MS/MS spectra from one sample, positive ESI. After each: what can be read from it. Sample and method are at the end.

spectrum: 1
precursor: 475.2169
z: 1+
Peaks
1) m/z 85.0288 (I 11) C4H5O2+
2) m/z 97.0287 (I 5) C5H5O2+
3) m/z 99.0443 (I 28) C5H7O2+
4) m/z 99.0808 (I 6) C6H11O+
5) m/z 109.1014 (I 7) C8H13+
6) m/z 121.1013 (I 7) C9H13+
7) m/z 127.0391 (I 13) C6H7O3+
8) m/z 145.0494 (I 6) C6H9O4+
9) m/z 149.1326 (I 6) C11H17+
10) m/z 151.1116 (I 6) C10H15O+
11) m/z 159.0286 (I 5) C6H7O5+
12) m/z 163.1478 (I 6) C12H19+
13) m/z 169.1220 (I 6) C10H17O2+
14) m/z 173.1326 (I 6) C13H17+
15) m/z 183.1378 (I 31) C11H19O2+
16) m/z 191.1429 (I 33) C13H19O+
17) m/z 209.1533 (I 82) C13H21O2+
18) m/z 227.1638 (I 100) C13H23O3+
END
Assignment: Composition C22H35O11+; not identified further. Estimated probability 0.99. Retention time: 4.5 min.

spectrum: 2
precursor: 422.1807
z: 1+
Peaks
1) m/z 94.0653 (I 2) C6H8N+
2) m/z 107.0493 (I 5) C7H7O+
3) m/z 110.0600 (I 1) C6H8NO+
4) m/z 122.0600 (I 26) C7H8NO+
5) m/z 122.0964 (I 4) C8H12N+
6) m/z 123.0803 (I 1) C8H11O+
7) m/z 140.0705 (I 1) C7H10NO2+
8) m/z 150.0912 (I 12) C9H12NO+
9) m/z 151.0750 (I 1) C9H11O2+
10) m/z 167.0699 (I 1) C9H11O3+
11) m/z 168.1016 (I 7) C9H14NO2+
12) m/z 318.1689 (I 1) C18H24NO4+
13) m/z 334.1645 (I 1) C18H24NO5+ (C3H4O3 lost)
14) m/z 362.1589 (I 15) C19H24NO6+ (C2H4O2 lost)
15) m/z 378.1907 (I 2) C20H28NO6+ (CO2 lost)
16) m/z 380.1698 (I 1) C19H26NO7+ (C2H2O lost)
17) m/z 394.1476 (I 1)
18) m/z 422.1801 (I 100) precursor
END
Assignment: Ion C21H28NO8+, likely [M+H]+ of C21H27NO8; structure open. Class: Carboxylic acids and derivatives. Estimated probability 0.82. Retention time: 4.5 min.

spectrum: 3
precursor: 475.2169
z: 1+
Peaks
1) m/z 85.0288 (I 13) C4H5O2+
2) m/z 85.0652 (I 6) C5H9O+
3) m/z 97.0286 (I 5) C5H5O2+
4) m/z 99.0443 (I 52) C5H7O2+
5) m/z 105.0183 (I 7) C3H5O4+
6) m/z 109.0290 (I 7) C6H5O2+
7) m/z 123.0803 (I 8) C8H11O+
8) m/z 127.0389 (I 18) C6H7O3+
9) m/z 133.1013 (I 6) C10H13+
10) m/z 149.0957 (I 6) C10H13O+
11) m/z 149.1323 (I 5) C11H17+
12) m/z 159.0285 (I 6) C6H7O5+
13) m/z 169.1218 (I 9) C10H17O2+
14) m/z 173.1323 (I 9) C13H17+
15) m/z 183.1377 (I 45) C11H19O2+
16) m/z 191.1424 (I 16) C13H19O+
17) m/z 209.1533 (I 37) C13H21O2+
18) m/z 227.1638 (I 100) C13H23O3+
END
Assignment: Composition C22H35O11+; not identified further. Estimated probability 0.93. Retention time: 4.5 min.

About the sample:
Species: Senecio
Instrument: Orbitrap Fusion
Run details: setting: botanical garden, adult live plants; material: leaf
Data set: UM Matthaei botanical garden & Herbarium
Keywords: Plant peptides
